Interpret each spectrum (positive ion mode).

{"spectrum": "F1", "pepmass": 180.0655, "z": "1+", "peak_list": [[56.9652,123],[94.0650,999,"C6H8N+ loss of C3H2O3"],[95.0684,26],[97.9914,79],[116.9722,36],[120.0446,23,"C7H6NO+ loss of C2H4O2"],[121.0648,26],[136.0755,119,"C8H10NO+ loss of CO2"],[138.0549,105,"C7H8NO2+ loss of C2H2O"],[140.0684,39],[162.0550,128,"C9H8NO2+ loss of H2O"],[180.0652,343,"C9H10NO3+ precursor"]]}
-> [M+H]+ of 4-Acetamidobenzoic acid (C9H9NO3); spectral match. CC(=O)Nc1ccc(C(=O)O)cc1. Belongs to Benzenoids > Benzene and substituted derivatives. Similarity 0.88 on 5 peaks. RT = 2.1 min

{"spectrum": "F2", "pepmass": 237.0758, "z": "1+", "peak_list": [[79.0544,157,"C6H7+ loss of C6H6O5"],[107.0988,39],[125.9991,38],[131.0489,46,"C9H7O+ loss of C3H6O4"],[145.0647,45,"C10H9O+ loss of C2H4O4"],[149.0597,67,"C9H9O2+ loss of C3H4O3"],[151.0389,163,"C8H7O3+ loss of C4H6O2"],[173.0595,195,"C11H9O2+ loss of CH2O2 + H2O"],[177.0186,144,"C9H5O4+ loss of C3H8O"],[177.0546,40],[201.0557,65],[219.0651,999,"C12H11O4+ loss of H2O"],[237.0754,520,"C12H13O5+ precursor"]]}
-> Ion C12H13O5+, likely [M+H]+ of C12H12O5; structure open. Confidence 0.73. RT = 2.2 min

{"spectrum": "F3", "pepmass": 262.1649, "z": "1+", "peak_list": [[70.0653,130,"C4H8N+ loss of C8H16O5"],[76.0385,50,"C2H6NO2+ loss of C10H18O3"],[88.0391,99,"C3H6NO2+ loss of C9H18O3"],[89.9123,58],[91.9125,55],[103.1090,61],[116.0705,820,"C5H10NO2+ loss of C7H14O3"],[120.0807,824,"C8H10N+ loss of C4H14O5"],[166.1228,73,"C10H16NO+ loss of C2H8O4"],[182.1540,248,"C11H20NO+ loss of CH4O4"],[184.1331,999,"C10H18NO2+ loss of C2H6O3"],[185.1359,62],[202.1443,58,"C10H20NO3+ loss of C2H4O2"],[226.1450,197],[239.0500,60],[262.1640,231,"C12H24NO5+ precursor"]]}
-> Ion C12H24NO5+, likely [M+H]+ of C12H23NO5; structure open. Confidence 0.98. RT = 2.2 min

{"spectrum": "F4", "pepmass": 330.2750, "z": "1+", "peak_list": [[53.9411,43],[72.0810,571,"C4H10N+"],[86.0967,52,"C5H12N+"],[99.8631,55],[129.1307,57],[176.0381,54],[242.1743,999,"C13H24NO3+ loss of C4H12N2"],[242.1952,54],[243.1820,54],[313.2480,400,"C17H33N2O3+ loss of NH3"],[330.2751,448,"C17H36N3O3+ precursor"]]}
-> Ion C17H36N3O3+, likely [M+H]+ of C17H35N3O3; structure open. Confidence 0.93. RT = 2.2 min.
Possible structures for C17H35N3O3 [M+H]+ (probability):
- 0.14 NCCCCNCCCNC(=O)CCCCCCCCC(=O)O (in silico)
- 0.07 NCCCNCCCCNC(=O)CCCCCCCCC(=O)O (in silico)
- 0.79 not listed

{"spectrum": "F5", "pepmass": 245.1283, "z": "1+", "peak_list": [[70.0655,85,"C4H8N+ loss of C10H9NO2"],[86.0966,88,"C5H12N+ loss of C9H5NO2"],[91.9076,44],[115.0251,51],[174.0553,217,"C10H8NO2+ loss of C4H9N"],[181.1344,49],[198.0913,58,"C13H12NO+ loss of CH5NO"],[202.0870,167,"C12H12NO2+ loss of C2H5N"],[212.2023,42],[227.1183,177,"C14H15N2O+ loss of H2O"],[228.1023,266,"C14H14NO2+ loss of NH3"],[245.1285,999,"C14H17N2O2+ precursor"]]}
-> Ion C14H17N2O2+, likely [M+H]+ of C14H16N2O2; structure open. Confidence 0.83. RT = 2.4 min

{"spectrum": "F6", "pepmass": 229.2024, "z": "1+", "peak_list": [[50.9371,36],[70.0654,293,"C4H8N+ loss of C7H17N3O"],[72.0809,78,"C4H10N+ loss of C7H15N3O"],[86.0964,108,"C5H12N+ loss of C6H13N3O"],[113.0708,76,"C5H9N2O+ loss of C6H16N2"],[155.1174,455,"C8H15N2O+ loss of C3H10N2"],[198.8888,47],[201.1239,72],[212.1754,58,"C11H22N3O+ loss of NH3"],[229.2018,999,"C11H25N4O+ precursor"]]}
-> Ion C11H25N4O+, likely [M+H]+ of C11H24N4O; structure open. Confidence 0.87. RT = 2.5 min.
Possible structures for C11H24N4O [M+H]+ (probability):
- 0.15 NCCCNCCCCN1CCCNC1=O (in silico)
- 0.03 N-(3-aminopropyl)-N'-(3-isocyanatopropyl)butane-1,4-diamine, NCCCNCCCCNCCCN=C=O
- 0.82 not listed

{"spectrum": "F7", "pepmass": 122.0600, "z": "1+", "peak_list": [[53.0391,42,"C4H5+ loss of C3H3NO"],[60.9868,32],[62.9293,150],[67.0545,99,"C5H7+ loss of C2HNO"],[78.9970,50],[79.0182,96,"C5H3O+ loss of C2H5N"],[79.0543,113,"C6H7+ loss of HNCO"],[81.0698,52],[88.0234,32],[91.0539,47],[93.0700,180],[94.0651,999,"C6H8N+ loss of CO"],[95.0492,47,"C6H7O+ loss of HCN"],[95.0686,30],[97.0075,360],[99.0035,31],[100.0244,50],[104.0085,46],[105.0697,178],[107.0727,205],[116.9661,57],[122.0600,842,"C7H8NO+ precursor"]]}
-> The ion is C7H8NO+. Confidence 0.95. RT = 2.5 min

{"spectrum": "F8", "pepmass": 304.1210, "z": "1+", "peak_list": [[81.0699,74,"C6H9+"],[85.0107,186,"C4H5S+"],[93.0698,389,"C7H9+"],[95.0858,85,"C7H11+"],[100.0216,157,"C4H6NS+"],[119.0849,50,"C9H11+ loss of C4H11NO5S"],[127.0576,193,"C7H11S+ loss of C6H11NO5"],[132.0112,64,"C4H6NO2S+ loss of C9H16O3"],[146.0267,761,"C5H8NO2S+ loss of C8H14O3"],[151.0576,71,"C9H11S+ loss of C4H11NO5"],[158.0269,290,"C6H8NO2S+ loss of C7H14O3"],[182.1176,91,"C10H16NO2+ loss of C3H6O3S"],[194.0998,57,"C11H16NS+ loss of C2H6O5"],[198.0215,70],[199.0784,200,"C10H15O2S+ loss of C3H7NO3"],[204.0321,175,"C7H10NO4S+ loss of C6H12O"],[216.0329,218,"C8H10NO4S+ loss of C5H12O"],[226.0903,473,"C11H16NO2S+ loss of C2H6O3"],[240.1050,185,"C12H18NO2S+ loss of CH2O2 + H2O"],[258.1155,96,"C12H20NO3S+ loss of CH2O2"],[286.1096,730,"C13H20NO4S+ loss of H2O"],[304.1205,999,"C13H22NO5S+ precursor"]]}
-> The ion is C13H22NO5S+. Class: Carboxylic acids and derivatives. Confidence 0.98. RT = 2.9 min

{"spectrum": "F9", "pepmass": 286.2370, "z": "1+", "peak_list": [[70.0657,36,"C4H8N+"],[77.0175,32],[103.8763,33],[146.1353,32],[151.9357,29],[184.0019,36],[268.2260,468,"C16H30NO2+ loss of H2O"],[286.2370,999,"C16H32NO3+ precursor"]]}
-> The ion is C16H32NO3+. Confidence 0.95. RT = 3.4 min

{"spectrum": "F10", "pepmass": 301.1541, "z": "1+", "peak_list": [[96.0806,14],[106.0657,14],[108.0805,11],[124.0754,111,"C7H10NO+ loss of C10H11NO2"],[132.0804,14],[135.0676,47],[136.0751,14],[148.0755,999,"C9H10NO+ loss of C8H11NO2"],[149.0824,52],[150.0907,16],[231.1492,39],[255.1128,77,"C15H15N2O2+ loss of C2H6O"],[259.1434,42,"C15H19N2O2+ loss of C2H2O"],[273.1594,101,"C16H21N2O2+ loss of CO"],[283.1433,18],[301.1528,16,"C17H21N2O3+ precursor"]]}
-> The ion is C17H21N2O3+. Confidence 1.00. RT = 3.5 min

{"spectrum": "F11", "pepmass": 320.1521, "z": "1+", "peak_list": [[87.0263,271,"C4H7S+"],[95.0854,347,"C7H11+"],[146.0267,385,"C5H8NO2S+ loss of C9H18O3"],[148.0753,558,"C9H10NO+ loss of C5H16O4S"],[149.0795,74],[153.0733,159,"C9H13S+ loss of C5H13NO5"],[166.0861,420,"C9H12NO2+ loss of C5H14O3S"],[167.0896,65],[172.0429,220,"C7H10NO2S+ loss of C7H16O3"],[194.0805,293],[196.1149,70,"C11H18NS+ loss of C3H8O5"],[198.0946,60,"C10H16NOS+ loss of C4H10O4"],[201.0939,999,"C10H17O2S+ loss of C4H9NO3"],[228.1051,567,"C11H18NO2S+ loss of C3H8O3"],[242.1220,151],[256.1356,371,"C13H22NO2S+ loss of CH2O2 + H2O"],[270.1163,82,"C13H20NO3S+ loss of CH6O2"],[273.1595,72],[274.1483,224],[302.1405,947,"C14H24NO4S+ loss of H2O"],[303.1449,212],[320.1517,842,"C14H26NO5S+ precursor"]]}
-> Ion C14H26NO5S+, likely [M+H]+ of C14H25NO5S; structure open. Class: Carboxylic acids and derivatives. Confidence 0.95. RT = 3.6 min

{"spectrum": "F12", "pepmass": 257.0802, "z": "1+", "peak_list": [[95.0490,174,"C6H7O+ from *c1ccc(O)cc1"],[107.0491,188,"C7H7O+ loss of C8H6O3"],[121.0647,20,"C8H9O+ loss of C7H4O3"],[123.0438,999,"C7H7O2+ loss of C8H6O2"],[124.0474,50],[135.0438,167,"C8H7O2+ loss of C7H6O2"],[137.0229,80,"C7H5O3+ loss of C8H8O"],[140.0680,125],[145.1010,10],[163.0388,551,"C9H7O3+ from *C1COc2cc(O)ccc2C1=O"],[164.0421,16],[257.0805,441,"C15H13O4+ precursor"]]}
-> C15H12O4, seen as [M+H]+. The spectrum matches Dihydrodaidzein, O=C1c2ccc(O)cc2OCC1c1ccc(O)cc1 (MSI level 2). (Phenylpropanoids and polyketides > Isoflavonoids). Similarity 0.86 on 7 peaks. RT = 3.6 min

{"spectrum": "F13", "pepmass": 177.0907, "z": "1+", "peak_list": [[58.0656,23],[91.0537,25,"C7H7+ loss of C4H6O2"],[93.0697,20,"C7H9+ loss of C4H4O2"],[107.0489,171,"C7H7O+ loss of C4H6O"],[107.0854,18,"C8H11+ loss of C3H2O2"],[108.0810,19],[117.0694,21,"C9H9+ loss of C2H4O2"],[119.0489,71,"C8H7O+ loss of C3H6O"],[121.0649,18,"C8H9O+ loss of C3H4O"],[121.1010,27,"C9H13+ loss of C2O2"],[131.0854,83,"C10H11+ loss of CH2O2"],[132.0891,20],[133.0646,195,"C9H9O+ loss of C2H4O"],[134.0962,87],[135.0807,19,"C9H11O+ loss of C2H2O"],[136.0753,127],[145.0277,38],[149.0592,15,"C9H9O2+ loss of C2H4"],[149.0960,34,"C10H13O+ loss of CO"],[150.0910,24],[159.0804,89,"C11H11O+ loss of H2O"],[177.0907,999,"C11H13O2+ precursor"]]}
-> The ion is C11H13O2+. Confidence 1.00. RT = 3.7 min

{"spectrum": "F14", "pepmass": 281.1377, "z": "1+", "peak_list": [[55.0634,55],[105.9587,60],[109.0647,350,"C7H9O+ loss of C8H12O4"],[137.0963,82,"C9H13O+ loss of C6H8O4"],[153.0546,126,"C8H9O3+ loss of C7H12O2"],[155.0702,81,"C8H11O3+ loss of C7H10O2"],[163.1120,80,"C11H15O+ loss of C4H6O4"],[165.0904,278,"C10H13O2+ loss of C5H8O3"],[167.0702,85,"C9H11O3+ loss of C6H10O2"],[179.1061,67,"C11H15O2+ loss of C4H6O3"],[207.1020,121,"C12H15O3+ loss of C3H6O2"],[221.1170,123,"C13H17O3+ loss of C2H4O2"],[235.1326,284,"C14H19O3+ loss of CH2O2"],[245.1181,119],[263.1277,465,"C15H19O4+ loss of H2O"],[281.1383,999,"C15H21O5+ precursor"]]}
-> The ion is C15H21O5+. Confidence 0.99. RT = 3.7 min

{"spectrum": "F15", "pepmass": 221.1171, "z": "1+", "peak_list": [[62.0607,40],[76.9826,48],[90.9766,90],[107.0855,61,"C8H11+ loss of C5H6O3"],[111.0803,77,"C7H11O+ loss of C6H6O2"],[119.0855,70,"C9H11+ loss of C4H6O3"],[123.0438,759,"C7H7O2+ loss of C6H10O"],[149.0593,112,"C9H9O2+ loss of C4H8O"],[156.9697,100],[161.0594,561,"C10H9O2+ loss of C3H8O"],[175.0284,126],[175.0752,97,"C11H11O2+ loss of C2H6O"],[193.1585,113],[203.1060,999,"C13H15O2+ loss of H2O"],[221.1169,238,"C13H17O3+ precursor"]]}
-> The ion is C13H17O3+. Confidence 0.99. RT = 3.7 min

{"spectrum": "F16", "pepmass": 489.3068, "z": "1+", "peak_list": [[86.0964,999,"C5H12N+"],[116.0705,448,"C5H10NO2+"],[120.0807,430,"C8H10N+"],[229.1552,263,"C11H21N2O3+"],[233.1645,565,"C14H21N2O+"],[261.1589,584,"C15H21N2O2+"],[302.0592,70],[456.7577,74],[465.3622,64]]}
-> Ion C26H41N4O5+, likely [M+H]+ of C26H40N4O5; structure open. Class: Polypeptides. Confidence 0.98. RT = 3.9 min.
Possible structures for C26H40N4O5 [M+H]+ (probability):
- 0.09 CCC(C)C(N)C(=O)NC(Cc1ccccc1)C(=O)NC(C(=O)N1CCCC1C(=O)O)C(C)CC (in silico)
- 0.03 CCC(C)C(N)C(=O)NC(Cc1ccccc1)C(=O)NC(CC(C)C)C(=O)N1CCCC1C(=O)O (in silico)
- 0.03 CCC(C)C(NC(=O)C(Cc1ccccc1)NC(=O)C(N)CC(C)C)C(=O)N1CCCC1C(=O)O (in silico)
- 0.85 not listed

{"spectrum": "F17", "pepmass": 299.1998, "z": "1+", "peak_list": [[91.0542,99,"C7H7+"],[93.0695,114,"C7H9+"],[95.0853,98,"C7H11+"],[107.0490,168,"C7H7O+ loss of C13H20O"],[107.0853,113,"C8H11+ loss of C12H16O2"],[109.1008,122,"C8H13+ loss of C12H14O2"],[121.1007,135,"C9H13+ loss of C11H14O2"],[133.0648,82,"C9H9O+ loss of C11H18O"],[133.1004,84,"C10H13+ loss of C10H14O2"],[135.1164,325,"C10H15+ loss of C10H12O2"],[147.1165,78,"C11H15+ loss of C9H12O2"],[161.1322,113,"C12H17+ loss of C8H10O2"],[171.0803,64,"C12H11O+ loss of C8H16O"],[173.1325,93,"C13H17+ loss of C7H10O2"],[217.1223,86,"C14H17O2+ loss of C6H10"],[253.1938,96,"C19H25+ loss of CH2O2"],[299.1996,999,"C20H27O2+ precursor"]]}
-> The ion is C20H27O2+. Confidence 0.97. RT = 4.1 min

{"spectrum": "F18", "pepmass": 259.1321, "z": "1+", "peak_list": [[145.1008,42,"C11H13+ loss of C5H6O3"],[151.0758,136,"C9H11O2+ loss of C7H8O"],[165.0907,358,"C10H13O2+ loss of C6H6O"],[171.1164,42,"C13H15+ loss of C3H4O3"],[175.0748,60,"C11H11O2+ loss of C5H8O"],[176.0823,63,"C11H12O2+•"],[189.0908,307,"C12H13O2+ loss of C4H6O"],[195.1177,30],[197.1317,34,"C15H17+ loss of CH2O3"],[199.1119,113,"C14H15O+ loss of C2H4O2"],[202.0990,54,"C13H14O2+•"],[203.1066,135,"C13H15O2+ loss of C3H4O"],[213.1276,120,"C15H17O+ loss of CH2O2"],[215.1064,469,"C14H15O2+ loss of C2H4O"],[217.1220,210,"C14H17O2+ loss of C2H2O"],[223.1112,52,"C16H15O+ loss of 2 H2O"],[226.0989,140,"C15H14O2+•"],[231.1372,503,"C15H19O2+ loss of CO"],[241.1217,435,"C16H17O2+ loss of H2O"],[242.1252,42],[244.1093,47],[259.1321,999,"C16H19O3+ precursor"]]}
-> The ion is C16H19O3+. Confidence 1.00. RT = 4.2 min

{"spectrum": "F19", "pepmass": 407.3265, "z": "1+", "peak_list": [[72.0810,235,"C4H10N+"],[95.0855,72,"C7H11+"],[106.0935,52],[107.0490,194,"C7H7O+"],[114.0912,999,"C6H12NO+"],[131.1178,512,"C6H15N2O+"],[145.0639,60,"C10H9O+"],[147.0802,66,"C10H11O+"],[176.0551,55],[249.9162,54],[259.2055,100,"C18H27O+ loss of C6H16N2O2"],[348.2905,89,"C22H38NO2+ loss of C2H5NO"],[365.3141,78],[407.3288,199,"C24H43N2O3+ precursor"]]}
-> The ion is C24H43N2O3+. Confidence 0.94. RT = 5.2 min

{"spectrum": "F20", "pepmass": 409.3419, "z": "1+", "peak_list": [[72.0809,117,"C4H10N+"],[74.8803,56],[81.0698,63,"C6H9+"],[110.0759,73],[114.0912,999,"C6H12NO+"],[115.0864,103,"C5H11N2O+"],[131.1176,755,"C6H15N2O+"],[141.1022,85,"C7H13N2O+"],[157.0974,102,"C7H13N2O2+"],[383.8499,66],[391.3330,112,"C24H43N2O2+ loss of H2O"],[409.3423,144,"C24H45N2O3+ precursor"]]}
-> The ion is C24H45N2O3+. Confidence 0.98. RT = 5.5 min

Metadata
Organism: Rattus
Mass spectrometer: Q Exactive
Preparation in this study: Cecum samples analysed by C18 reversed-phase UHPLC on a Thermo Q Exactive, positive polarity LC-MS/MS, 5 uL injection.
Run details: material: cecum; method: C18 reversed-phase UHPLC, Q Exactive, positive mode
Dataset: SEED - Rat Cecum
